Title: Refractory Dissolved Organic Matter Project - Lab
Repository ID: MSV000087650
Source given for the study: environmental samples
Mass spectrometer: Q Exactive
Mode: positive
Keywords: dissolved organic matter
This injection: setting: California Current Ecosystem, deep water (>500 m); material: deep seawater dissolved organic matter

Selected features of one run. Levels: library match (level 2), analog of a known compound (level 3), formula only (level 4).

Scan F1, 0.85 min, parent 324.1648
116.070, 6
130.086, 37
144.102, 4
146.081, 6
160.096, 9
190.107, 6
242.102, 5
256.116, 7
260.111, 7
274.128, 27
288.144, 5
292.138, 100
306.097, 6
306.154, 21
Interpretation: Composition C13H26NO8+; not identified further. Likely class: Organooxygen compounds. Confidence 1.00.
Peak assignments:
- 306.154 = C13H24NO7+ loss of H2O
- 292.138 = C12H22NO7+ loss of CH4O
- 288.144 = C13H22NO6+ loss of 2 H2O
- 274.128 = C12H20NO6+ loss of CH6O2
- 260.111 = C11H18NO6+ loss of C2H8O2
- 256.116 = C12H18NO5+ loss of CH8O3
- 242.102 = C11H16NO5+ loss of C2H10O3
- 190.107 = C8H16NO4+
- 160.096 = C7H14NO3+
- 146.081 = C6H12NO3+
- 144.102 = C7H14NO2+
- 130.086 = C6H12NO2+
- 116.070 = C5H10NO2+

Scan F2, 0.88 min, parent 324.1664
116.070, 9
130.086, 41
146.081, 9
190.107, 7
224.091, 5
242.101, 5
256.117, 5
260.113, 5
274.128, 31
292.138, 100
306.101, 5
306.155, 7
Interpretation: C13H26NO8+; most likely C13H25NO8 as [M+H]+. No structure assigned. Confidence 0.98.
Peak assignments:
- 292.138 = C12H22NO7+ loss of CH4O
- 274.128 = C12H20NO6+ loss of CH6O2
- 260.113 = C11H18NO6+ loss of C2H8O2
- 256.117 = C12H18NO5+ loss of CH8O3
- 242.101 = C11H16NO5+ loss of C2H10O3
- 224.091 = C11H14NO4+
- 190.107 = C8H16NO4+
- 146.081 = C6H12NO3+
- 130.086 = C6H12NO2+
- 116.070 = C5H10NO2+

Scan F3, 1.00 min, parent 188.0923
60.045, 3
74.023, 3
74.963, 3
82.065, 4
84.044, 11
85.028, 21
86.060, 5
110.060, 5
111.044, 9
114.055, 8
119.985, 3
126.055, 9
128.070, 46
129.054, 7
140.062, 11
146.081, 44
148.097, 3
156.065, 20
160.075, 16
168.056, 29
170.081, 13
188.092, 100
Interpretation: Composition C8H14NO4+; not identified further. Confidence 1.00.
Peak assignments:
- 188.092 = C8H14NO4+ precursor
- 170.081 = C8H12NO3+ loss of H2O
- 156.065 = C7H10NO3+ loss of CH4O
- 146.081 = C6H12NO3+ loss of C2H2O
- 129.054 = C6H9O3+ loss of C2H5NO
- 128.070 = C6H10NO2+ loss of C2H4O2
- 126.055 = C6H8NO2+ loss of C2H6O2
- 114.055 = C5H8NO2+ loss of C3H6O2
- 111.044 = C6H7O2+ loss of C2H7NO2
- 110.060 = C6H8NO+ loss of C2H6O3
- 86.060 = C4H8NO+
- 85.028 = C4H5O2+
- 84.044 = C4H6NO+
- 82.065 = C5H8N+
- 74.023 = C2H4NO2+
- 60.045 = C2H6NO+

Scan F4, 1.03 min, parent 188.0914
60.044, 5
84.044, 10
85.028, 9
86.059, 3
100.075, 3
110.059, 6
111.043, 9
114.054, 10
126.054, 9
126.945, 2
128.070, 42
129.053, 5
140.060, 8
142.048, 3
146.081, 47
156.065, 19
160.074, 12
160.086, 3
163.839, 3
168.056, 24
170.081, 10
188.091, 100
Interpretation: Composition C8H14NO4+; not identified further. Confidence 1.00.
Peak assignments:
- 188.091 = C8H14NO4+ precursor
- 170.081 = C8H12NO3+ loss of H2O
- 156.065 = C7H10NO3+ loss of CH4O
- 146.081 = C6H12NO3+ loss of C2H2O
- 142.048 = C6H8NO3+ loss of C2H6O
- 129.053 = C6H9O3+ loss of C2H5NO
- 128.070 = C6H10NO2+ loss of C2H4O2
- 126.054 = C6H8NO2+ loss of C2H6O2
- 114.054 = C5H8NO2+ loss of C3H6O2
- 111.043 = C6H7O2+ loss of C2H7NO2
- 110.059 = C6H8NO+ loss of C2H6O3
- 100.075 = C5H10NO+ loss of C3H4O3
- 86.059 = C4H8NO+
- 85.028 = C4H5O2+
- 84.044 = C4H6NO+
- 60.044 = C2H6NO+

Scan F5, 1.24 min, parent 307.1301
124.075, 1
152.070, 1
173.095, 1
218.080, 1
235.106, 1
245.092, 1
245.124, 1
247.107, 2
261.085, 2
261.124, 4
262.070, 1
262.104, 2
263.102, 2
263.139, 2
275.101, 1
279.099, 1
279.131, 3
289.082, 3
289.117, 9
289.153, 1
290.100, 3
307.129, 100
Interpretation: Composition C15H19N2O5+; not identified further. Confidence 0.99.
Peak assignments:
- 307.129 = C15H19N2O5+ precursor
- 289.117 = C15H17N2O4+ loss of H2O
- 275.101 = C14H15N2O4+ loss of CH4O
- 263.139 = C14H19N2O3+ loss of CO2
- 263.102 = C13H15N2O4+ loss of C2H4O
- 262.070 = C13H12NO5+ loss of C2H7N
- 261.085 = C13H13N2O4+ loss of C2H6O
- 247.107 = C13H15N2O3+ loss of C2H4O2
- 235.106 = C12H15N2O3+ loss of C3H4O2
- 218.080 = C12H12NO3+ loss of C3H7NO2
- 173.095 = C12H13O+
- 152.070 = C8H10NO2+
- 124.075 = C7H10NO+

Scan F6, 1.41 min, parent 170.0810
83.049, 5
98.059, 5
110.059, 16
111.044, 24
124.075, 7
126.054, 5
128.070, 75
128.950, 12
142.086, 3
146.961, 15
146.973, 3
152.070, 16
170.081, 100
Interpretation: Composition C8H12NO3+; not identified further. Confidence 1.00.
Peak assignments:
- 170.081 = C8H12NO3+ precursor
- 152.070 = C8H10NO2+ loss of H2O
- 142.086 = C7H12NO2+ loss of CO
- 128.070 = C6H10NO2+ loss of C2H2O
- 126.054 = C6H8NO2+ loss of C2H4O
- 124.075 = C7H10NO+ loss of CH2O2
- 111.044 = C6H7O2+ loss of C2H5NO
- 110.059 = C6H8NO+ loss of C2H4O2
- 98.059 = C5H8NO+ loss of C3H4O2
- 83.049 = C5H7O+ loss of C3H5NO2

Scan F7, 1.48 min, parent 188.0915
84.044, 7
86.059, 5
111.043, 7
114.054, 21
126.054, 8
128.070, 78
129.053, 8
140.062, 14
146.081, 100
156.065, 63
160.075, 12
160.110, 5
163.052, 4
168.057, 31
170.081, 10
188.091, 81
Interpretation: Composition C8H14NO4+; not identified further. Confidence 1.00.
Peak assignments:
- 188.091 = C8H14NO4+ precursor
- 170.081 = C8H12NO3+ loss of H2O
- 156.065 = C7H10NO3+ loss of CH4O
- 146.081 = C6H12NO3+ loss of C2H2O
- 129.053 = C6H9O3+ loss of C2H5NO
- 128.070 = C6H10NO2+ loss of C2H4O2
- 126.054 = C6H8NO2+ loss of C2H6O2
- 114.054 = C5H8NO2+ loss of C3H6O2
- 111.043 = C6H7O2+ loss of C2H7NO2
- 86.059 = C4H8NO+
- 84.044 = C4H6NO+

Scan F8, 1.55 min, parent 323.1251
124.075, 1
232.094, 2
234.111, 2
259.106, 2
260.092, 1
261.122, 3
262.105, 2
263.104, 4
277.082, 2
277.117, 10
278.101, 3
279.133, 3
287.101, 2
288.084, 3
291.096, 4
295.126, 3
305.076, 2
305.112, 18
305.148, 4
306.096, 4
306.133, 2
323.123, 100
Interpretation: Composition C15H19N2O6+; not identified further. Confidence 0.99.
Peak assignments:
- 323.123 = C15H19N2O6+ precursor
- 306.096 = C15H16NO6+ loss of NH3
- 305.112 = C15H17N2O5+ loss of H2O
- 291.096 = C14H15N2O5+ loss of CH4O
- 287.101 = C15H15N2O4+ loss of 2 H2O
- 279.133 = C14H19N2O4+ loss of CO2
- 278.101 = C14H16NO5+ loss of CH3NO
- 277.117 = C14H17N2O4+ loss of CH2O2
- 262.105 = C14H16NO4+ loss of CH3NO2
- 261.122 = C14H17N2O3+ loss of CH2O3
- 260.092 = C14H14NO4+ loss of CH5NO2
- 259.106 = C14H15N2O3+ loss of CH2O2 + H2O
- 234.111 = C13H16NO3+ loss of C2H3NO3
- 124.075 = C7H10NO+

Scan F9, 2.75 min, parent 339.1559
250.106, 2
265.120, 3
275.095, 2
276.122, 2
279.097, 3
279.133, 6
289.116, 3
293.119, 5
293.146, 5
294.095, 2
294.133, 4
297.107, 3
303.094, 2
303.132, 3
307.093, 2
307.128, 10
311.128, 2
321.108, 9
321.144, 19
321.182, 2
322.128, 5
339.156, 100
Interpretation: Composition C16H23N2O6+; not identified further. Another ion of the same compound would help confirm this. Confidence 0.97.
Peak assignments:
- 339.156 = C16H23N2O6+ precursor
- 322.128 = C16H20NO6+ loss of NH3
- 321.144 = C16H21N2O5+ loss of H2O
- 307.128 = C15H19N2O5+ loss of CH4O
- 303.132 = C16H19N2O4+ loss of 2 H2O
- 297.107 = C13H17N2O6+ loss of C3H6
- 294.133 = C15H20NO5+ loss of CH3NO
- 294.095 = C14H16NO6+ loss of C2H7N
- 289.116 = C15H17N2O4+ loss of CH6O2
- 279.133 = C14H19N2O4+ loss of C2H4O2
- 279.097 = C13H15N2O5+ loss of C3H8O
- 276.122 = C15H18NO4+ loss of CH5NO2
- 250.106 = C13H16NO4+ loss of C3H7NO2

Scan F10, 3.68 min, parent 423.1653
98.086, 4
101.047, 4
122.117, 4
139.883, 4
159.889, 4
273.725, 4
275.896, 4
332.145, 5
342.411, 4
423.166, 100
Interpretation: No confident match or formula.

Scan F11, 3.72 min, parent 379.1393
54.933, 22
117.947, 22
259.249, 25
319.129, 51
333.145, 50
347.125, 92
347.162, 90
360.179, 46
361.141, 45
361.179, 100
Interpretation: Unknown.

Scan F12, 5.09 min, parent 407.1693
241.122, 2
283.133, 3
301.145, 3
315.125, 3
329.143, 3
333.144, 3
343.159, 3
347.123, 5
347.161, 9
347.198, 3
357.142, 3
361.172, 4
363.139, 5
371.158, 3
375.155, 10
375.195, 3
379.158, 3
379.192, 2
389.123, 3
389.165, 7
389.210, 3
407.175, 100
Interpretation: No annotation.

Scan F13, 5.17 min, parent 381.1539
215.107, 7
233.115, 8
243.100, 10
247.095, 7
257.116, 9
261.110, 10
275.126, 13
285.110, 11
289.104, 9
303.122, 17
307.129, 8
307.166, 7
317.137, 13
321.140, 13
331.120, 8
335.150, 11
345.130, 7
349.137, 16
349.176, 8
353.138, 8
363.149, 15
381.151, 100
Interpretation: C19H25O8+; most likely C19H24O8 as [M+H]+. No structure assigned. Confidence 0.90.
Peak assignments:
- 381.151 = C19H25O8+ precursor
- 317.137 = C18H21O5+ loss of CH2O2 + H2O
- 303.122 = C17H19O5+ loss of C2H6O3
- 285.110 = C17H17O4+ loss of C2H8O4
- 275.126 = C16H19O4+
- 261.110 = C15H17O4+
- 257.116 = C16H17O3+
- 247.095 = C14H15O4+
- 243.100 = C15H15O3+
- 215.107 = C14H15O2+

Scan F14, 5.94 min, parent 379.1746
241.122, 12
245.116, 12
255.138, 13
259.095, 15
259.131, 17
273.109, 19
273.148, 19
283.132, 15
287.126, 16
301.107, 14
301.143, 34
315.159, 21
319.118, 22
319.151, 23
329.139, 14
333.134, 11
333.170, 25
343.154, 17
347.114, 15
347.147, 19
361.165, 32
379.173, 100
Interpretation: C20H27O7+; most likely C20H26O7 as [M+H]+. No structure assigned. Confidence 0.95.
Peak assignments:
- 379.173 = C20H27O7+ precursor
- 347.147 = C19H23O6+ loss of CH4O
- 315.159 = C19H23O4+ loss of CH2O2 + H2O
- 301.143 = C18H21O4+ loss of C2H6O3
- 301.107 = C17H17O5+ loss of C3H10O2
- 287.126 = C17H19O4+ loss of C3H8O3
- 283.132 = C18H19O3+ loss of C2H8O4
- 273.148 = C17H21O3+
- 259.131 = C16H19O3+
- 259.095 = C15H15O4+
- 255.138 = C17H19O2+
- 245.116 = C15H17O3+
- 241.122 = C16H17O2+

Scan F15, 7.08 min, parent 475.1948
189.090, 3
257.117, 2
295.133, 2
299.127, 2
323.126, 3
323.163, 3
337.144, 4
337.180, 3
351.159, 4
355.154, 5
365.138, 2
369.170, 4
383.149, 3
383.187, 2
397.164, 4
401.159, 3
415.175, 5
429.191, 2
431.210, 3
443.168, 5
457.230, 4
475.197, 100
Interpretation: Composition C25H31O9+; not identified further. Confidence 0.91.
Peak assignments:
- 475.197 = C25H31O9+ precursor
- 443.168 = C24H27O8+ loss of CH4O
- 415.175 = C23H27O7+ loss of C2H4O2
- 401.159 = C22H25O7+ loss of C3H6O2
- 397.164 = C23H25O6+ loss of C2H6O3
- 383.149 = C22H23O6+ loss of C3H8O3
- 355.154 = C21H23O5+
- 351.159 = C22H23O4+
- 337.180 = C22H25O3+
- 323.163 = C21H23O3+
- 323.126 = C20H19O4+
- 299.127 = C18H19O4+
- 189.090 = C12H13O2+

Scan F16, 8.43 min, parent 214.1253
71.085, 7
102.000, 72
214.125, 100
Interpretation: C11H19NOS, seen as [M+H]+; assigned to Octhilinone, CCCCCCCCn1sccc1=O. Confidence 0.97.
Structure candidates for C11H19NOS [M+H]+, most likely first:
- Octhilinone, CCCCCCCCn1sccc1=O, p=97%
- none of these, p=3%
Peak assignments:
- 214.125 = C11H20NOS+ precursor
- 102.000 = C3H4NOS+
- 71.085 = C5H11+ from *CCCCC

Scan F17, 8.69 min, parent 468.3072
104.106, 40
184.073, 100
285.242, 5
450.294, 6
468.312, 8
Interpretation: Fragments are those of a lysophosphatidylcholine. Mass fits LPC 14:0, C22H46NO7P, as [M+H]+. Branching and the place of the chain on the backbone are not determined.
Peak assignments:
- 468.312 = C22H47NO7P+ precursor
- 285.242 = C17H33O3+
- 184.073 = C5H15NO4P+
- 104.106 = C5H14NO+

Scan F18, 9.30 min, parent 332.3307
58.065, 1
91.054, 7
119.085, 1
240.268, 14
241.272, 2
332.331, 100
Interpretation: [M]+ of C23H42N: Benzyl-dimethyl-tetradecylammonium, CCCCCCCCCCCCCC[N+](C)(C)Cc1ccccc1, or an isomer much like it. Confidence 0.97.
Structure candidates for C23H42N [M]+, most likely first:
- Benzyl-dimethyl-tetradecylammonium, CCCCCCCCCCCCCC[N+](C)(C)Cc1ccccc1, p=97%
- none of these, p=3%
Peak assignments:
- 332.331 = C23H42N+ precursor
- 240.268 = C16H34N+ loss of C7H8
- 119.085 = C9H11+
- 91.054 = C7H7+
- 58.065 = C3H8N+

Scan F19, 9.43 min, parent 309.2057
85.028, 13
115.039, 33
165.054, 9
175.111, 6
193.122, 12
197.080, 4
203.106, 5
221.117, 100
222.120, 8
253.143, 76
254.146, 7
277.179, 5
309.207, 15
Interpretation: Composition C18H29O4+; not identified further. Confidence 0.99.
Peak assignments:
- 309.207 = C18H29O4+ precursor
- 277.179 = C17H25O3+ loss of CH4O
- 253.143 = C14H21O4+ loss of C4H8
- 221.117 = C13H17O3+ loss of C5H12O
- 197.080 = C10H13O4+
- 193.122 = C12H17O2+
- 175.111 = C12H15O+
- 165.054 = C9H9O3+
- 115.039 = C5H7O3+
- 85.028 = C4H5O2+

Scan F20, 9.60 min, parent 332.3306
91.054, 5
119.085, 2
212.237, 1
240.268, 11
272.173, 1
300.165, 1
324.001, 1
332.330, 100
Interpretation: Composition C23H42N+; not identified further. Confidence 1.00.
Peak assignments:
- 332.330 = C23H42N+ precursor
- 240.268 = C16H34N+ loss of C7H8
- 212.237 = C14H30N+
- 119.085 = C9H11+
- 91.054 = C7H7+

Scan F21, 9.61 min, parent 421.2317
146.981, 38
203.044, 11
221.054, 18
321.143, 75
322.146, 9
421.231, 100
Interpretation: C18H39NaO7P+; most likely C18H39O7P as [M+Na]+. No structure assigned. Confidence 1.00.
Structure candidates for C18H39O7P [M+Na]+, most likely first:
- Tri(butoxyethyl)phosphate, CCCCOCCOP(=O)(OCCOCCCC)OCCOCCCC, p=17%
- none of these, p=83%
Peak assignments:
- 421.231 = C18H39NaO7P+ precursor
- 321.143 = C12H27NaO6P+
- 221.054 = C6H15NaO5P+
- 203.044 = C6H13NaO4P+
- 146.981 = C2H5NaO4P+

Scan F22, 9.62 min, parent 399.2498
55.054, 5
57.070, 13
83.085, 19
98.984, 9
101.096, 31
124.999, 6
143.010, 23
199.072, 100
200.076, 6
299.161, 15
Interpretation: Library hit: Tri(butoxyethyl)phosphate; C18H39O7P; [M+H]+; CCCCOCCOP(=O)(OCCOCCCC)OCCOCCCC.
Peak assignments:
- 299.161 = C12H28O6P+
- 199.072 = C6H16O5P+
- 143.010 = C2H8O5P+
- 124.999 = C2H6O4P+
- 101.096 = C6H13O+
- 98.984 = H4O4P+
- 83.085 = C6H11+
- 57.070 = C4H9+

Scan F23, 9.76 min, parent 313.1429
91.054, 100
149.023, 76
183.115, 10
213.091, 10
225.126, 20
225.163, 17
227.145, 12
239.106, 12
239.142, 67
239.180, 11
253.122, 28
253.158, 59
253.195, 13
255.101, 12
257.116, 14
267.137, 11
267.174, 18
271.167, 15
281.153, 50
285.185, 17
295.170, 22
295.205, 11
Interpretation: Composition C19H21O4+; not identified further. Confidence 1.00.
Peak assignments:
- 267.137 = C18H19O2+ loss of CH2O2
- 257.116 = C16H17O3+ loss of C3H4O
- 255.101 = C16H15O3+ loss of C3H6O
- 253.122 = C17H17O2+ loss of C2H4O2
- 239.142 = C17H19O+ loss of C2H2O3
- 239.106 = C16H15O2+ loss of C3H6O2
- 225.163 = C17H21+ loss of C2O4
- 225.126 = C16H17O+ loss of C3H4O3
- 213.091 = C14H13O2+
- 149.023 = C8H5O3+
- 91.054 = C7H7+

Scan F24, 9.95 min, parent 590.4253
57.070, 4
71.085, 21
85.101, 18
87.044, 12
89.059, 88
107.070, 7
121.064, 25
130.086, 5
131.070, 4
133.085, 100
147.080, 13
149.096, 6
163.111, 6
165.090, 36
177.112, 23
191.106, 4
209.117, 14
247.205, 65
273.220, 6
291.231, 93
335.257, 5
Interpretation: Composition C31H60NO9+; not identified further. Confidence 1.00.
Peak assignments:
- 291.231 = C19H31O2+
- 273.220 = C19H29O+
- 247.205 = C17H27O+
- 209.117 = C12H17O3+
- 191.106 = C12H15O2+
- 165.090 = C10H13O2+
- 163.111 = C11H15O+
- 149.096 = C10H13O+
- 147.080 = C10H11O+
- 131.070 = C6H11O3+
- 121.064 = C8H9O+
- 107.070 = C4H11O3+
- 87.044 = C4H7O2+
- 85.101 = C6H13+
- 71.085 = C5H11+
- 57.070 = C4H9+

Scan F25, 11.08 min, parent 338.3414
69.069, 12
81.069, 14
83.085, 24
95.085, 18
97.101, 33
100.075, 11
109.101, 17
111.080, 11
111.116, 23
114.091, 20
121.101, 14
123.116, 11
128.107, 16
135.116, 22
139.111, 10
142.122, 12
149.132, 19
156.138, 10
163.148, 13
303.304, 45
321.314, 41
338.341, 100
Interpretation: Composition C22H44NO+; not identified further. Confidence 1.00.
Peak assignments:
- 338.341 = C22H44NO+ precursor
- 321.314 = C22H41O+ loss of NH3
- 303.304 = C22H39+ loss of H2O + NH3
- 163.148 = C12H19+
- 156.138 = C9H18NO+
- 149.132 = C11H17+
- 142.122 = C8H16NO+
- 139.111 = C9H15O+
- 135.116 = C10H15+
- 128.107 = C7H14NO+
- 123.116 = C9H15+
- 121.101 = C9H13+
- 114.091 = C6H12NO+
- 111.116 = C8H15+
- 111.080 = C7H11O+
- 109.101 = C8H13+
- 100.075 = C5H10NO+
- 97.101 = C7H13+
- 95.085 = C7H11+
- 83.085 = C6H11+
- 81.069 = C6H9+
- 69.069 = C5H9+
